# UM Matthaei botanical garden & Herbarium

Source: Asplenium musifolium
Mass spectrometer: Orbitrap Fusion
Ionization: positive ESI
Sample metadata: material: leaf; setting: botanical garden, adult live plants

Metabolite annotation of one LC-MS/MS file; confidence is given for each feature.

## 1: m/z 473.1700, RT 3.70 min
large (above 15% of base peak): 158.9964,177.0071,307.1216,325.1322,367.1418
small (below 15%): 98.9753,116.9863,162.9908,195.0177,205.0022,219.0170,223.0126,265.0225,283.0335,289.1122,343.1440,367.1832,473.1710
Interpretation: Unknown.

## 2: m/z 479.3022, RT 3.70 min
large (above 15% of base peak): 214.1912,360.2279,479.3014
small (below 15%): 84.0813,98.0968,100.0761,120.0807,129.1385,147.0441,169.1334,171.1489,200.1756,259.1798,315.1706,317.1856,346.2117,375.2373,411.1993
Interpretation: Likely formula C28H38N4O3 ([M+H]+, ion C28H39N4O3+). Estimated probability 0.97.
Assigned peaks: 479.3014: precursor | 360.2279: C20H30N3O3+ | 317.1856: C18H25N2O3+ | 315.1706: C18H23N2O3+ | 259.1798: C16H23N2O+ | 214.1912: C11H24N3O+ | 200.1756: C10H22N3O+ | 171.1489: C9H19N2O+ | 169.1334: C9H17N2O+ | 147.0441: C9H7O2+ | 129.1385: C7H17N2+ | 120.0807: C8H10N+ | 100.0761: C5H10NO+ | 98.0968: C6H12N+ | 84.0813: C5H10N+
Ranked candidates for C28H38N4O3 [M+H]+: O=C1CC(c2ccccc2)NCCCNCCCCN(C(=O)C=Cc2ccc(O)cc2)CCCN1 (in silico): 0.16 | O=C1CC(c2ccccc2)NCCCNCCCCN(C(=O)C=Cc2cccc(O)c2)CCCN1 (in silico): 0.03 | other: 0.81

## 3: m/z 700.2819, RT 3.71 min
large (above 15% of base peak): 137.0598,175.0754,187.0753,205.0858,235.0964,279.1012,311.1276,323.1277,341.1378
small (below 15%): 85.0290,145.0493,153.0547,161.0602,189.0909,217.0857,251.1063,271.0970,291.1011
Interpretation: Tentative: Pinoresinol diglucoside (C32H42O16, [M+NH4]+), COc1cc(C2OCC3C(c4ccc(OC5OC(CO)C(O)C(O)C5O)c(OC)c4)OCC23)ccc1OC1OC(CO)C(O)C(O)C1O, or a close isomer.
Assigned peaks: 341.1378: C20H21O5+ | 323.1277: C20H19O4+ | 311.1276: C19H19O4+ | 291.1011: C19H15O3+ | 271.0970: C16H15O4+ | 235.0964: C13H15O4+ | 217.0857: C13H13O3+ | 205.0858: C12H13O3+ | 189.0909: C12H13O2+ | 187.0753: C12H11O2+ | 175.0754: C11H11O2+ | 153.0547: C8H9O3+ | 137.0598: C8H9O2+ | 85.0290: C4H5O2+

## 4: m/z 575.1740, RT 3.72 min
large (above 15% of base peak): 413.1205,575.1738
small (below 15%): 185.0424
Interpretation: Composition C26H32NaO13+; not identified further. Estimated probability 0.95.
Assigned peaks: 575.1738: precursor | 413.1205: C20H22NaO8+ | 185.0424: C6H10NaO5+

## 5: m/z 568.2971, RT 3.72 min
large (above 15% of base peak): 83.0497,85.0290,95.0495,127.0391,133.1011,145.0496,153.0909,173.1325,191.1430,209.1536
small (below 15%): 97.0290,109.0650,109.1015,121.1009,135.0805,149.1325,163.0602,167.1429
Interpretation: Likely formula C25H42O13 ([M+NH4]+, ion C25H46NO13+). Estimated probability 0.99.
Assigned peaks: 209.1536: C13H21O2+ | 191.1430: C13H19O+ | 173.1325: C13H17+ | 167.1429: C11H19O+ | 163.0602: C6H11O5+ | 153.0909: C9H13O2+ | 149.1325: C11H17+ | 145.0496: C6H9O4+ | 135.0805: C9H11O+ | 133.1011: C10H13+ | 127.0391: C6H7O3+ | 121.1009: C9H13+ | 109.1015: C8H13+ | 109.0650: C7H9O+ | 97.0290: C5H5O2+ | 95.0495: C6H7O+ | 85.0290: C4H5O2+ | 83.0497: C5H7O+

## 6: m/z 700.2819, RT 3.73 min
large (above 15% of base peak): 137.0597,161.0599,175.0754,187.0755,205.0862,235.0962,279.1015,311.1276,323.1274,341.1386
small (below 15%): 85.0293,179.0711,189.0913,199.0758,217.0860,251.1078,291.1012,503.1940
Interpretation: Level 3: C32H42O16 | [M+NH4]+ | Pinoresinol diglucoside or isomer | COc1cc(C2OCC3C(c4ccc(OC5OC(CO)C(O)C(O)C5O)c(OC)c4)OCC23)ccc1OC1OC(CO)C(O)C(O)C1O.
Assigned peaks: 341.1386: C20H21O5+ | 323.1274: C20H19O4+ | 311.1276: C19H19O4+ | 291.1012: C19H15O3+ | 235.0962: C13H15O4+ | 217.0860: C13H13O3+ | 205.0862: C12H13O3+ | 189.0913: C12H13O2+ | 187.0755: C12H11O2+ | 175.0754: C11H11O2+ | 137.0597: C8H9O2+ | 85.0293: C4H5O2+

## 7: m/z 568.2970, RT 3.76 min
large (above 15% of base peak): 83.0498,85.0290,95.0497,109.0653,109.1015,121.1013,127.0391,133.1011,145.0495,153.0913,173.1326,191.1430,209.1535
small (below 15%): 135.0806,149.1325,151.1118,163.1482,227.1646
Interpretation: Level 3: related to the [M+NH4]+ ion of a known compound, CC(C=CC1(O)C(C)CC(=O)CC1(C)C)OC1OC(COC2OCC(O)C(O)C2O)C(O)C(O)C1O, with +CH2O (+30.0106 Da). Likely C25H42O13, observed as [M+NH4]+. Treat the relationship as a lead only.
Assigned peaks: 209.1535: C13H21O2+ | 191.1430: C13H19O+ | 173.1326: C13H17+ | 163.1482: C12H19+ | 153.0913: C9H13O2+ | 151.1118: C10H15O+ | 149.1325: C11H17+ | 145.0495: C6H9O4+ | 135.0806: C9H11O+ | 133.1011: C10H13+ | 127.0391: C6H7O3+ | 121.1013: C9H13+ | 109.1015: C8H13+ | 109.0653: C7H9O+ | 95.0497: C6H7O+ | 85.0290: C4H5O2+ | 83.0498: C5H7O+

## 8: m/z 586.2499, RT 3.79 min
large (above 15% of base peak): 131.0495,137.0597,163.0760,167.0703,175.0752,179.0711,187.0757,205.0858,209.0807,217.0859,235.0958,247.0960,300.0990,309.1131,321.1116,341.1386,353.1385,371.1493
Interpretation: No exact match. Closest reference: Olivil 4'-O-glucoside, COc1cc(C2OCC(O)(Cc3ccc(OC4OC(CO)C(O)C(O)C4O)c(OC)c3)C2CO)ccc1O ([M+NH4]+ 556.2389), shifted by +30.0106 (+CH2O). That gives C27H36O13 ([M+NH4]+). The formula is firmer than the structure.
Assigned peaks: 321.1116: C20H17O4+ | 309.1131: C19H17O4+ | 300.0990: C17H16O5+• | 247.0960: C14H15O4+ | 235.0958: C13H15O4+ | 217.0859: C13H13O3+ | 209.0807: C11H13O4+ | 205.0858: C12H13O3+ | 187.0757: C12H11O2+ | 179.0711: C10H11O3+ | 175.0752: C11H11O2+ | 167.0703: C9H11O3+ | 163.0760: C10H11O2+ | 137.0597: C8H9O2+ | 131.0495: C9H7O+

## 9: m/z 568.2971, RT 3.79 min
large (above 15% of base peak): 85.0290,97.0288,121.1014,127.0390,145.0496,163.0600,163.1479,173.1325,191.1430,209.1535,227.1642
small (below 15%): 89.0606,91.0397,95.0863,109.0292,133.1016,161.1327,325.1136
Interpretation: Likely formula C25H42O13 ([M+NH4]+, ion C25H46NO13+). Estimated probability 0.99.
Assigned peaks: 325.1136: C12H21O10+ | 227.1642: C13H23O3+ | 209.1535: C13H21O2+ | 191.1430: C13H19O+ | 173.1325: C13H17+ | 163.1479: C12H19+ | 163.0600: C6H11O5+ | 161.1327: C12H17+ | 145.0496: C6H9O4+ | 133.1016: C10H13+ | 127.0390: C6H7O3+ | 121.1014: C9H13+ | 109.0292: C6H5O2+ | 97.0288: C5H5O2+ | 95.0863: C7H11+ | 91.0397: C3H7O3+ | 89.0606: C4H9O2+ | 85.0290: C4H5O2+

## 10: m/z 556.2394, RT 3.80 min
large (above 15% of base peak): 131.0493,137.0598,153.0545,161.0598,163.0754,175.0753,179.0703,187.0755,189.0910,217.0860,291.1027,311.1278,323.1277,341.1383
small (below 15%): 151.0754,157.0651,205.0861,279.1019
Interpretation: [M+NH4]+ of C26H34O12; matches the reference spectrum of COc1cc(C(O)C2COC(c3ccc(OC4OC(CO)C(O)C(O)C4O)c(OC)c3)C2CO)ccc1O. Regioisomers cannot be ruled out by MS2.
Assigned peaks: 291.1027: C19H15O3+ | 279.1019: C18H15O3+ | 217.0860: C13H13O3+ | 205.0861: C12H13O3+ | 189.0910: C12H13O2+ | 187.0755: C12H11O2+ | 175.0753: C11H11O2+ | 163.0754: C10H11O2+ | 157.0651: C11H9O+ | 153.0545: C8H9O3+ | 137.0598: C8H9O2+

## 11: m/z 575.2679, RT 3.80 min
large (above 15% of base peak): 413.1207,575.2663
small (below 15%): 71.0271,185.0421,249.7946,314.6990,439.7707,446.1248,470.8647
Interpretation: Unknown.

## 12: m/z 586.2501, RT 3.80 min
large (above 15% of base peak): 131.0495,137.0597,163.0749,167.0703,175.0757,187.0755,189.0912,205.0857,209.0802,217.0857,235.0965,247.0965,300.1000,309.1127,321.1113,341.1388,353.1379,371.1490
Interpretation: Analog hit: Olivil 4'-O-glucoside | COc1cc(C2OCC(O)(Cc3ccc(OC4OC(CO)C(O)C(O)C4O)c(OC)c3)C2CO)ccc1O | [M+NH4]+ | delta +30.0106 | +CH2O. Ion C27H40NO13+, neutral C27H36O13. Treat the relationship as a lead only.
Assigned peaks: 309.1127: C19H17O4+ | 300.1000: C17H16O5+• | 247.0965: C14H15O4+ | 235.0965: C13H15O4+ | 217.0857: C13H13O3+ | 209.0802: C11H13O4+ | 205.0857: C12H13O3+ | 189.0912: C12H13O2+ | 187.0755: C12H11O2+ | 175.0757: C11H11O2+ | 167.0703: C9H11O3+ | 163.0749: C10H11O2+ | 137.0597: C8H9O2+ | 131.0495: C9H7O+

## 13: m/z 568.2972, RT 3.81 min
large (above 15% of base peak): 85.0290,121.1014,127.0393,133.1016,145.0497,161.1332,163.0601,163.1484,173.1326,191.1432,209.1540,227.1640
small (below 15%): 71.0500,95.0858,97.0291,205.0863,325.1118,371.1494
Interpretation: Likely formula C25H42O13 ([M+NH4]+, ion C25H46NO13+). Estimated probability 0.99.
Assigned peaks: 227.1640: C13H23O3+ | 209.1540: C13H21O2+ | 205.0863: C12H13O3+ | 191.1432: C13H19O+ | 173.1326: C13H17+ | 163.1484: C12H19+ | 163.0601: C6H11O5+ | 161.1332: C12H17+ | 145.0497: C6H9O4+ | 133.1016: C10H13+ | 127.0393: C6H7O3+ | 121.1014: C9H13+ | 97.0291: C5H5O2+ | 95.0858: C7H11+ | 85.0290: C4H5O2+ | 71.0500: C4H7O+

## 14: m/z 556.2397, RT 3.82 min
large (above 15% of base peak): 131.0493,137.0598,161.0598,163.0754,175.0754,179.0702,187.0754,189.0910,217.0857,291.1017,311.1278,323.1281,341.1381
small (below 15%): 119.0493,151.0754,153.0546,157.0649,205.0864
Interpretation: [M+NH4]+ of C26H34O12: COc1cc(C(O)C2COC(c3ccc(OC4OC(CO)C(O)C(O)C4O)c(OC)c3)C2CO)ccc1O, or an isomer much like it. Estimated probability 0.92.
Assigned peaks: 291.1017: C19H15O3+ | 217.0857: C13H13O3+ | 205.0864: C12H13O3+ | 189.0910: C12H13O2+ | 187.0754: C12H11O2+ | 179.0702: C10H11O3+ | 175.0754: C11H11O2+ | 163.0754: C10H11O2+ | 161.0598: C10H9O2+ | 157.0649: C11H9O+ | 153.0546: C8H9O3+ | 151.0754: C9H11O2+ | 137.0598: C8H9O2+ | 131.0493: C9H7O+ | 119.0493: C8H7O+
Ranked candidates for C26H34O12 [M+NH4]+: olivil 4-O-glucopyranoside, COc1cc(CC2(O)COC(c3ccc(OC4OC(CO)C(O)C(O)C4O)c(OC)c3)C2CO)ccc1O: 0.08 | COc1cc(C(O)C2COC(c3ccc(OC4OC(CO)C(O)C(O)C4O)c(OC)c3)C2CO)ccc1O: 0.08 | Olivil 4'-O-glucoside, COc1cc(C2OCC(O)(Cc3ccc(OC4OC(CO)C(O)C(O)C4O)c(OC)c3)C2CO)ccc1O: 0.06 | COc1cc2c(cc1O)CC(O)(CO)C(CO)C2c1ccc(OC2OC(CO)C(O)C(O)C2O)c(OC)c1: 0.05 | Tanegoside (Not validated), COc1cc(C2OCC(C(OC3OC(CO)C(O)C(O)C3O)c3ccc(O)c(OC)c3)C2CO)ccc1O: 0.04 | other: 0.69

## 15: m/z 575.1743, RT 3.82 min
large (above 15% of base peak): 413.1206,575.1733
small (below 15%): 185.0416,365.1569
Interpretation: Composition C26H32NaO13+; not identified further. Estimated probability 0.93.
Assigned peaks: 575.1733: precursor | 413.1206: C20H22NaO8+ | 365.1569: C17H26NaO7+ | 185.0416: C6H10NaO5+

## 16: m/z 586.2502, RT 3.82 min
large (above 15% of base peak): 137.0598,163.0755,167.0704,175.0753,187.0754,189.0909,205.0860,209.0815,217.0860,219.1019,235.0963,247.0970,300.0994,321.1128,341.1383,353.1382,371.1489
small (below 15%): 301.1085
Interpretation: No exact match. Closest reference: a known compound, COc1cc(C(O)C2COC(c3ccc(OC4OC(CO)C(O)C(O)C4O)c(OC)c3)C2CO)ccc1O ([M+NH4]+ 556.2389), shifted by +30.0106 (+CH2O). Formula C27H36O13, [M+NH4]+. The link is tentative.
Assigned peaks: 321.1128: C20H17O4+ | 300.0994: C17H16O5+• | 247.0970: C14H15O4+ | 235.0963: C13H15O4+ | 219.1019: C13H15O3+ | 217.0860: C13H13O3+ | 205.0860: C12H13O3+ | 189.0909: C12H13O2+ | 187.0754: C12H11O2+ | 175.0753: C11H11O2+ | 167.0704: C9H11O3+ | 163.0755: C10H11O2+ | 137.0598: C8H9O2+

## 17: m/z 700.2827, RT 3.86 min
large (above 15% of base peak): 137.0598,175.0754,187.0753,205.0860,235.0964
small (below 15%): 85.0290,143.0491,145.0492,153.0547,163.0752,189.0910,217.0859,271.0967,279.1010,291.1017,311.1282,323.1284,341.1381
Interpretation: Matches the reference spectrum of Pinoresinol diglucoside. Formula C32H42O16, ion [M+NH4]+, structure COc1cc(C2OCC3C(c4ccc(OC5OC(CO)C(O)C(O)C5O)c(OC)c4)OCC23)ccc1OC1OC(CO)C(O)C(O)C1O. Stereochemistry is not determined.
Assigned peaks: 341.1381: C20H21O5+ | 323.1284: C20H19O4+ | 311.1282: C19H19O4+ | 291.1017: C19H15O3+ | 271.0967: C16H15O4+ | 235.0964: C13H15O4+ | 217.0859: C13H13O3+ | 205.0860: C12H13O3+ | 189.0910: C12H13O2+ | 187.0753: C12H11O2+ | 175.0754: C11H11O2+ | 153.0547: C8H9O3+ | 143.0491: C10H7O+ | 137.0598: C8H9O2+ | 85.0290: C4H5O2+

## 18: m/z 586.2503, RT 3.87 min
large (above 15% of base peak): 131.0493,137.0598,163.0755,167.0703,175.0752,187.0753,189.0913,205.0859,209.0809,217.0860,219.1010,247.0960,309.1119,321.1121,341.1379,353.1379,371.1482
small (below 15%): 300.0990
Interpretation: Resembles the [M+NH4]+ spectrum of Olivil 4'-O-glucoside (COc1cc(C2OCC(O)(Cc3ccc(OC4OC(CO)C(O)C(O)C4O)c(OC)c3)C2CO)ccc1O, m/z 556.2389); the precursor differs by +CH2O. So [M+NH4]+ of C27H36O13. The formula is firmer than the structure.
Assigned peaks: 321.1121: C20H17O4+ | 309.1119: C19H17O4+ | 300.0990: C17H16O5+• | 247.0960: C14H15O4+ | 219.1010: C13H15O3+ | 217.0860: C13H13O3+ | 209.0809: C11H13O4+ | 205.0859: C12H13O3+ | 189.0913: C12H13O2+ | 187.0753: C12H11O2+ | 175.0752: C11H11O2+ | 167.0703: C9H11O3+ | 163.0755: C10H11O2+ | 137.0598: C8H9O2+ | 131.0493: C9H7O+

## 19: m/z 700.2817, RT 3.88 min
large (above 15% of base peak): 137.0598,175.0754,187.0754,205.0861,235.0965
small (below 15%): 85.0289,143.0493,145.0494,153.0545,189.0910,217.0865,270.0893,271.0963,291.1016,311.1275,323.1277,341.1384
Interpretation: Level 2: Pinoresinol diglucoside | C32H42O16 | [M+NH4]+ | O(c1ccc(C2OCC3C(c4ccc(OC5OC(CO)C(O)C(O)C5O)c(OC)c4)OCC23)cc1OC)C1OC(CO)C(O)C(O)C1O Stereochemistry is not determined.
Assigned peaks: 341.1384: C20H21O5+ | 323.1277: C20H19O4+ | 311.1275: C19H19O4+ | 291.1016: C19H15O3+ | 271.0963: C16H15O4+ | 235.0965: C13H15O4+ | 217.0865: C13H13O3+ | 205.0861: C12H13O3+ | 189.0910: C12H13O2+ | 187.0754: C12H11O2+ | 175.0754: C11H11O2+ | 153.0545: C8H9O3+ | 143.0493: C10H7O+ | 137.0598: C8H9O2+ | 85.0289: C4H5O2+

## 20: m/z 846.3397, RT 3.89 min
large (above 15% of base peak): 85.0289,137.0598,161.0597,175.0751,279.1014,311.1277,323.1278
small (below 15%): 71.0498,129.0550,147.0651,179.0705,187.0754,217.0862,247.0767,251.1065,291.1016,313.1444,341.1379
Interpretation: Likely formula C38H52O20 ([M+NH4]+, ion C38H56NO20+). Estimated probability 0.97.
Assigned peaks: 341.1379: C20H21O5+ | 323.1278: C20H19O4+ | 311.1277: C19H19O4+ | 291.1016: C19H15O3+ | 279.1014: C18H15O3+ | 251.1065: C17H15O2+ | 187.0754: C12H11O2+ | 175.0751: C11H11O2+ | 161.0597: C10H9O2+ | 137.0598: C8H9O2+ | 129.0550: C6H9O3+ | 85.0289: C4H5O2+ | 71.0498: C4H7O+

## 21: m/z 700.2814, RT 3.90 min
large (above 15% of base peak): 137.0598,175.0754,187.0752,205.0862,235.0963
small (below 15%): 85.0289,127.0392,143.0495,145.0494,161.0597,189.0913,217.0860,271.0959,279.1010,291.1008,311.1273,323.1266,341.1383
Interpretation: Pinoresinol diglucoside, C32H42O16, [M+NH4]+, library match (level 2). SMILES COc1cc(C2OCC3C(c4ccc(OC5OC(CO)C(O)C(O)C5O)c(OC)c4)OCC23)ccc1OC1OC(CO)C(O)C(O)C1O No standard was run, so an isomer is possible.
Assigned peaks: 341.1383: C20H21O5+ | 311.1273: C19H19O4+ | 271.0959: C16H15O4+ | 235.0963: C13H15O4+ | 217.0860: C13H13O3+ | 205.0862: C12H13O3+ | 189.0913: C12H13O2+ | 187.0752: C12H11O2+ | 175.0754: C11H11O2+ | 143.0495: C10H7O+ | 137.0598: C8H9O2+ | 85.0289: C4H5O2+

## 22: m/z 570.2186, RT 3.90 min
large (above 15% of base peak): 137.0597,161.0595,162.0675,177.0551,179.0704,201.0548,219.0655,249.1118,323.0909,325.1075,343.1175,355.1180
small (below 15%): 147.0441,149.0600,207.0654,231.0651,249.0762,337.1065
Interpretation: Likely formula C26H32O13 ([M+NH4]+, ion C26H36NO13+). Estimated probability 0.98.
Assigned peaks: 343.1175: C19H19O6+ | 249.1118: C14H17O4+ | 249.0762: C13H13O5+ | 231.0651: C13H11O4+ | 219.0655: C12H11O4+ | 207.0654: C11H11O4+ | 201.0548: C12H9O3+ | 179.0704: C10H11O3+ | 177.0551: C10H9O3+ | 162.0675: C10H10O2+• | 161.0595: C10H9O2+ | 149.0600: C9H9O2+ | 147.0441: C9H7O2+ | 137.0597: C8H9O2+
Ranked candidates for C26H32O13 [M+NH4]+: COc1cc(C=CC(=O)O)ccc1OC(CO)C(O)c1ccc(OC2OC(CO)C(O)C(O)C2O)c(OC)c1: 0.08 | COc1cc(C(OC2OC(CO)C(O)C(O)C2O)C(CO)Oc2ccc(C=CC(=O)O)cc2OC)ccc1O (in silico): 0.05 | other: 0.87

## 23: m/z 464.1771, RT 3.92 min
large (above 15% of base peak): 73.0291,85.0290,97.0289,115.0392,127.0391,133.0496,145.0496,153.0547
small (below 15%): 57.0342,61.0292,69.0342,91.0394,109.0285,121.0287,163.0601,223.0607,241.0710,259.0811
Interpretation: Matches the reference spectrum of Gaultherin. Formula C19H26O12, ion [M+NH4]+, structure COC(=O)c1ccccc1OC1OC(COC2OCC(O)C(O)C2O)C(O)C(O)C1O. Stereochemistry is not determined.
Assigned peaks: 259.0811: C11H15O7+ | 241.0710: C11H13O6+ | 223.0607: C11H11O5+ | 163.0601: C6H11O5+ | 153.0547: C8H9O3+ | 145.0496: C6H9O4+ | 133.0496: C5H9O4+ | 127.0391: C6H7O3+ | 121.0287: C7H5O2+ | 115.0392: C5H7O3+ | 109.0285: C6H5O2+ | 97.0289: C5H5O2+ | 91.0394: C3H7O3+ | 85.0290: C4H5O2+ | 73.0291: C3H5O2+ | 69.0342: C4H5O+ | 61.0292: C2H5O2+ | 57.0342: C3H5O+

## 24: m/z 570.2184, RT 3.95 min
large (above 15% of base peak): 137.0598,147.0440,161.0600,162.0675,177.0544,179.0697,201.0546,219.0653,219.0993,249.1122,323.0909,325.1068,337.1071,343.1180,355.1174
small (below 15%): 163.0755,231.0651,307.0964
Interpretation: Likely formula C26H32O13 ([M+NH4]+, ion C26H36NO13+). Estimated probability 0.98.
Assigned peaks: 343.1180: C19H19O6+ | 307.0964: C19H15O4+ | 249.1122: C14H17O4+ | 231.0651: C13H11O4+ | 219.0653: C12H11O4+ | 201.0546: C12H9O3+ | 179.0697: C10H11O3+ | 177.0544: C10H9O3+ | 163.0755: C10H11O2+ | 162.0675: C10H10O2+• | 161.0600: C10H9O2+ | 147.0440: C9H7O2+ | 137.0598: C8H9O2+
Ranked candidates for C26H32O13 [M+NH4]+: COc1cc(C=CC(=O)O)ccc1OC(CO)C(O)c1ccc(OC2OC(CO)C(O)C(O)C2O)c(OC)c1: 0.08 | COc1cc(C(OC2OC(CO)C(O)C(O)C2O)C(CO)Oc2ccc(C=CC(=O)O)cc2OC)ccc1O (in silico): 0.05 | other: 0.87

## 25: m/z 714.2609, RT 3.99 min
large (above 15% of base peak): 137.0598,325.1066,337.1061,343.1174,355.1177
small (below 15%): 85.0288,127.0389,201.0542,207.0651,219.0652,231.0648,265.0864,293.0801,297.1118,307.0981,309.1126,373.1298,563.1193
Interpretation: Likely formula C32H40O17 ([M+NH4]+, ion C32H44NO17+). Estimated probability 0.99.
Assigned peaks: 355.1177: C20H19O6+ | 343.1174: C19H19O6+ | 325.1066: C19H17O5+ | 297.1118: C18H17O4+ | 293.0801: C18H13O4+ | 265.0864: C17H13O3+ | 231.0648: C13H11O4+ | 207.0651: C11H11O4+ | 137.0598: C8H9O2+ | 85.0288: C4H5O2+

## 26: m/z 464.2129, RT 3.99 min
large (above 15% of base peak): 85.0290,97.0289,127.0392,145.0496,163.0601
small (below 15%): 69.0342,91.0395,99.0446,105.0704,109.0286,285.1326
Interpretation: Likely formula C20H30O11 ([M+NH4]+, ion C20H34NO11+). Estimated probability 1.00.
Assigned peaks: 163.0601: C6H11O5+ | 145.0496: C6H9O4+ | 127.0392: C6H7O3+ | 109.0286: C6H5O2+ | 105.0704: C8H9+ | 97.0289: C5H5O2+ | 91.0395: C3H7O3+ | 85.0290: C4H5O2+
Ranked candidates for C20H30O11 [M+NH4]+: OCC1OC(OCC2OC(OCCc3ccccc3)C(O)C(O)C2O)C(O)C(O)C1O: 0.13 | Phenethyl sophoroside, OCC1OC(OC2C(OCCc3ccccc3)OC(CO)C(O)C2O)C(O)C(O)C1O: 0.07 | other: 0.80

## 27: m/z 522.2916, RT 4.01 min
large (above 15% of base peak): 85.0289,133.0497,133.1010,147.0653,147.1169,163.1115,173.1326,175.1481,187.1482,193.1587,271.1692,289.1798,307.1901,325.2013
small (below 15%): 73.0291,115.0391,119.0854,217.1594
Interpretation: Likely formula C24H40O11 ([M+NH4]+, ion C24H44NO11+). Estimated probability 0.98.
Assigned peaks: 325.2013: C18H29O5+ | 271.1692: C18H23O2+ | 217.1594: C15H21O+ | 193.1587: C13H21O+ | 187.1482: C14H19+ | 175.1481: C13H19+ | 173.1326: C13H17+ | 163.1115: C11H15O+ | 147.1169: C11H15+ | 147.0653: C6H11O4+ | 133.1010: C10H13+ | 133.0497: C5H9O4+ | 119.0854: C9H11+ | 115.0391: C5H7O3+ | 85.0289: C4H5O2+ | 73.0291: C3H5O2+

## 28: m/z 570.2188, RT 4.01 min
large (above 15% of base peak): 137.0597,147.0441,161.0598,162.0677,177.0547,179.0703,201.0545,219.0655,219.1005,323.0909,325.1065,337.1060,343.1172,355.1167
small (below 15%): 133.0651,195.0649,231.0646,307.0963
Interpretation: Likely formula C26H32O13 ([M+NH4]+, ion C26H36NO13+). Estimated probability 0.98.
Assigned peaks: 343.1172: C19H19O6+ | 307.0963: C19H15O4+ | 231.0646: C13H11O4+ | 219.0655: C12H11O4+ | 201.0545: C12H9O3+ | 195.0649: C10H11O4+ | 179.0703: C10H11O3+ | 177.0547: C10H9O3+ | 162.0677: C10H10O2+• | 161.0598: C10H9O2+ | 147.0441: C9H7O2+ | 137.0597: C8H9O2+ | 133.0651: C9H9O+
Ranked candidates for C26H32O13 [M+NH4]+: COc1cc(C=CC(=O)O)ccc1OC(CO)C(O)c1ccc(OC2OC(CO)C(O)C(O)C2O)c(OC)c1: 0.08 | COc1cc(C(OC2OC(CO)C(O)C(O)C2O)C(CO)Oc2ccc(C=CC(=O)O)cc2OC)ccc1O (in silico): 0.05 | other: 0.87

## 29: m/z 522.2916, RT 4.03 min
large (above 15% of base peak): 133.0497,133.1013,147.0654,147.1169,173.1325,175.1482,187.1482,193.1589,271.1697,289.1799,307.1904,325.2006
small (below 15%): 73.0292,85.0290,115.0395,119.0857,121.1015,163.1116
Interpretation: Likely formula C24H40O11 ([M+NH4]+, ion C24H44NO11+). Estimated probability 0.98.
Assigned peaks: 325.2006: C18H29O5+ | 271.1697: C18H23O2+ | 193.1589: C13H21O+ | 187.1482: C14H19+ | 175.1482: C13H19+ | 173.1325: C13H17+ | 163.1116: C11H15O+ | 147.1169: C11H15+ | 147.0654: C6H11O4+ | 133.1013: C10H13+ | 133.0497: C5H9O4+ | 121.1015: C9H13+ | 119.0857: C9H11+ | 115.0395: C5H7O3+ | 85.0290: C4H5O2+ | 73.0292: C3H5O2+
